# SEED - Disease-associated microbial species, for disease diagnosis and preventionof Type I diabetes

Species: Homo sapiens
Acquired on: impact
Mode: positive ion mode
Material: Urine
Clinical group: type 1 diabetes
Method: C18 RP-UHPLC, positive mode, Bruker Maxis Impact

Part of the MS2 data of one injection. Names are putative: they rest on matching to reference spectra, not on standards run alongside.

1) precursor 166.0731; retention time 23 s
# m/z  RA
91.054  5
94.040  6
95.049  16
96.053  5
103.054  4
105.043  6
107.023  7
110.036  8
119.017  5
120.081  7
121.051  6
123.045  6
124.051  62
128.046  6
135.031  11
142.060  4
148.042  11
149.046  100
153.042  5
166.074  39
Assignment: Ion C6H8N5O+, likely [M+H]+ of C6H7N5O; structure open. Likely class: Imidazopyrimidines. Confidence 0.97.
Possible structures for C6H7N5O [M+H]+ (probability): 7-MeG, Cn1cnc2nc(N)nc(O)c21, p=0.34; 1-Methylguanine, Cn1c(N)nc2nc[nH]c2c1=O, p=0.05; none of these, p=0.61
Peak formulas, by exact mass: 166.074 C6H8N5O+ (precursor); 149.046 C6H5N4O+; 135.031 C5H3N4O+; 124.051 C5H6N3O+; 121.051 C5H5N4+; 110.036 C4H4N3O+; 94.040 C4H4N3+

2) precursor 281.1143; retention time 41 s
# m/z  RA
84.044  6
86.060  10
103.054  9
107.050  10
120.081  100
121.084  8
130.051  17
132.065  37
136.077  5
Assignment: Ion C13H17N2O5+, likely [M+H]+ of C13H16N2O5; structure open. Confidence 0.98.
Possible structures for C13H16N2O5 [M+H]+ (probability): 3-hydroxyphenylacetoylglutamine, NC(=O)CCC(NC(=O)Cc1cccc(O)c1)C(=O)O, p=0.07; NC(=O)CCC(NC(=O)Cc1ccc(O)cc1)C(=O)O (in silico), p=0.04; none of these, p=0.89
Peak formulas, by exact mass: 136.077 C8H10NO+; 132.065 C5H10NO3+; 130.051 C5H8NO3+; 120.081 C8H10N+; 107.050 C7H7O+; 103.054 C8H7+; 86.060 C4H8NO+; 84.044 C4H6NO+

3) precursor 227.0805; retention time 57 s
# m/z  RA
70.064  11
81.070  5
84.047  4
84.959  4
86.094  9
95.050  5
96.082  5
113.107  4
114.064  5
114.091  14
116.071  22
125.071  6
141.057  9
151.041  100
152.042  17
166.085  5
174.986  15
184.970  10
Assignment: Ion formula C11H12N2NaO2+; adduct and structure open. Another ion of the same compound would help confirm this. Confidence 0.91.
Peak formulas, by exact mass: 125.071 C6H9N2O+; 116.071 C5H10NO2+; 95.050 C6H7O+; 81.070 C6H9+

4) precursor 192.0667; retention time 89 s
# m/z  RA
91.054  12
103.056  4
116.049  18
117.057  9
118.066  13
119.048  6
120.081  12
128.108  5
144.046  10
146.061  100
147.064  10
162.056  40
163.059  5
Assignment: Ion C10H10NO3+, likely [M+H]+ of C10H9NO3; structure open. Likely class: Indoles and derivatives. Confidence 0.99.
Peak formulas, by exact mass: 162.056 C9H8NO2+; 146.061 C9H8NO+; 120.081 C8H10N+; 118.066 C8H8N+; 116.049 C8H6N+; 103.056 C8H7+; 91.054 C7H7+

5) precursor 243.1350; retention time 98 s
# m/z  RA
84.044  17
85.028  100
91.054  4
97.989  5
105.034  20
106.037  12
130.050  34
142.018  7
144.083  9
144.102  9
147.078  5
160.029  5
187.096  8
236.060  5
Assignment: Ion C11H19N2O4+, likely [M+H]+ of C11H18N2O4; structure open. Confidence 0.95.
Peak formulas, by exact mass: 187.096 C9H15O4+; 144.102 C7H14NO2+; 130.050 C5H8NO3+; 105.034 C7H5O+; 91.054 C7H7+; 85.028 C4H5O2+; 84.044 C4H6NO+

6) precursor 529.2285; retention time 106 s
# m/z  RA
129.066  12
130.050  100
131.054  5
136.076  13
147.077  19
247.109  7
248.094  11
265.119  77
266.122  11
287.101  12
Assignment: Ion formula C26H33N4O8+; adduct and structure open. Likely class: Carboxylic acids and derivatives. Confidence 1.00.
Peak formulas, by exact mass: 287.101 C12H17NO7+•; 265.119 C13H17N2O4+; 248.094 C13H14NO4+; 247.109 C13H15N2O3+; 147.077 C5H11N2O3+; 136.076 C8H10NO+; 130.050 C5H8NO3+; 129.066 C5H9N2O2+

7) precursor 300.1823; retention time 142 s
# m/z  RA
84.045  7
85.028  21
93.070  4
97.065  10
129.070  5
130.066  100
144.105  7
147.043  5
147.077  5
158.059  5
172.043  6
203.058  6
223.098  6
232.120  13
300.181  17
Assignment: Ion formula C15H26NO5+; adduct and structure open. Confidence 0.92.
Peak formulas, by exact mass: 300.181 C15H26NO5+ (precursor); 223.098 C12H15O4+; 130.066 C9H8N+; 129.070 C10H9+; 97.065 C6H9O+; 93.070 C7H9+; 85.028 C4H5O2+; 84.045 C4H6NO+

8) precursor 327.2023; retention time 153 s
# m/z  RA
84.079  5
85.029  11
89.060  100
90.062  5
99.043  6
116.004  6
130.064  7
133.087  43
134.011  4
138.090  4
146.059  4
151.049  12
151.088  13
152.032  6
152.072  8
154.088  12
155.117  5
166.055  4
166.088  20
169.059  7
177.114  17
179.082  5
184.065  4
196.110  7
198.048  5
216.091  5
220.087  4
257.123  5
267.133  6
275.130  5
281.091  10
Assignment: C14H30O8, seen as [M+H]+; assigned to heptaethylene glycol, OCCOCCOCCOCCOCCOCCOCCO. Confidence 0.97.
Possible structures for C14H30O8 [M+H]+ (probability): heptaethylene glycol, OCCOCCOCCOCCOCCOCCOCCO, p=0.97; none of these, p=0.03
Peak formulas, by exact mass: 257.123 C9H21O8+; 133.087 C6H13O3+; 99.043 C5H7O2+; 89.060 C4H9O2+; 85.029 C4H5O2+

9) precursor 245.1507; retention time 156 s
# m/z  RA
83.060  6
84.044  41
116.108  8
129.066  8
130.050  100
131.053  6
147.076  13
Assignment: Level 2: C11H20N2O4 | [M+H]+ | CCCCCC(=O)NC(CCC(N)=O)C(=O)O.
Peak formulas, by exact mass: 147.076 C5H11N2O3+; 130.050 C5H8NO3+; 129.066 C5H9N2O2+; 116.108 C6H14NO+; 84.044 C4H6NO+; 83.060 C4H7N2+

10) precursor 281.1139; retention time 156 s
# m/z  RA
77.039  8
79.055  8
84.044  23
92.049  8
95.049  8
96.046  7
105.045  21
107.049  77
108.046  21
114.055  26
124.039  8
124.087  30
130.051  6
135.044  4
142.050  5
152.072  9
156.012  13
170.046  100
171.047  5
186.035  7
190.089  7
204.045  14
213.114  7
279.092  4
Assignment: Ion C13H17N2O5+, likely [M+H]+ of C13H16N2O5; structure open. Confidence 0.91.
Possible structures for C13H16N2O5 [M+H]+ (probability): 5-amino-5-oxo-2-[(2-phenoxyacetyl)amino]pentanoic acid, NC(=O)CCC(NC(=O)COc1ccccc1)C(=O)O (in silico), p=0.22; none of these, p=0.78
Peak formulas, by exact mass: 170.046 C7H8NO4+; 152.072 C8H10NO2+; 142.050 C6H8NO3+; 135.044 C8H7O2+; 130.051 C5H8NO3+; 124.039 C6H6NO2+; 114.055 C5H8NO2+; 108.046 C6H6NO+; 107.049 C7H7O+; 105.045 C6H5N2+; 96.046 C5H6NO+; 95.049 C6H7O+; 92.049 C6H6N+; 84.044 C4H6NO+; 79.055 C6H7+; 77.039 C6H5+

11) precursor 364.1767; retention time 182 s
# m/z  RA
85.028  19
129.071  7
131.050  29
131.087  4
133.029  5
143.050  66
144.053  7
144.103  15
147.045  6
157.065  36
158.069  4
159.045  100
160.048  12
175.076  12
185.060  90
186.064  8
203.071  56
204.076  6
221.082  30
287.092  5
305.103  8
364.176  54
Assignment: Ion C19H26NO6+, likely [M+H]+ of C19H25NO6; structure open. Confidence 0.97.
Peak formulas, by exact mass: 364.176 C19H26NO6+ (precursor); 305.103 C16H17O6+; 287.092 C16H15O5+; 221.082 C12H13O4+; 203.071 C12H11O3+; 185.060 C12H9O2+; 175.076 C11H11O2+; 159.045 C10H7O2+; 157.065 C11H9O+; 147.045 C9H7O2+; 144.103 C7H14NO2+; 143.050 C10H7O+; 133.029 C8H5O2+; 131.087 C10H11+; 131.050 C9H7O+; 129.071 C10H9+; 85.028 C4H5O2+

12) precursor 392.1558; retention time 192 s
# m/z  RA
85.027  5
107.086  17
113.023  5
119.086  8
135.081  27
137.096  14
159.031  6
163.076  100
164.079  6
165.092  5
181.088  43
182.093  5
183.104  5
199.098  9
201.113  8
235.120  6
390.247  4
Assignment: Ion C16H26NO10+, likely [M+NH4]+ of C16H22O10; structure open. Confidence 0.98.
Peak formulas, by exact mass: 201.113 C10H17O4+; 165.092 C10H13O2+; 163.076 C10H11O2+; 137.096 C9H13O+; 135.081 C9H11O+; 119.086 C9H11+; 113.023 C5H5O3+; 107.086 C8H11+
